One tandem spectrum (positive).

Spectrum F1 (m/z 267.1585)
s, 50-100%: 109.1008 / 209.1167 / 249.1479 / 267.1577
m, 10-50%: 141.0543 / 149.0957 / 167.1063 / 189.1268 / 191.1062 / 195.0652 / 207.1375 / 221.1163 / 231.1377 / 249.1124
Ion formula C15H23O4+; adduct and structure open. (p = 1.00). RT = 315 s.
Annotated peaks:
  267.1577 precursor
  249.1479 C15H21O3+ loss of H2O
  231.1377 C15H19O2+ loss of 2 H2O
  221.1163 C13H17O3+ loss of C2H6O
  209.1167 C12H17O3+ loss of C3H6O
  207.1375 C13H19O2+ loss of C2H4O2
  195.0652 C10H11O4+ loss of C5H12
  191.1062 C12H15O2+ loss of C3H8O2
  189.1268 C13H17O+ loss of C2H6O3
  167.1063 C10H15O2+
  149.0957 C10H13O+
  141.0543 C7H9O3+
  109.1008 C8H13+

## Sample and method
Source given for the study: environmental samples
Instrument: LTQ Orbitrap Elite
Preparation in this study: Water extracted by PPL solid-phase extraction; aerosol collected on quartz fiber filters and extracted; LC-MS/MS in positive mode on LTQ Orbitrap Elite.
Material: aerosol
Setting: coastal air
Latitude and longitude as deposited: 32.87 N, 117.25 W
Method: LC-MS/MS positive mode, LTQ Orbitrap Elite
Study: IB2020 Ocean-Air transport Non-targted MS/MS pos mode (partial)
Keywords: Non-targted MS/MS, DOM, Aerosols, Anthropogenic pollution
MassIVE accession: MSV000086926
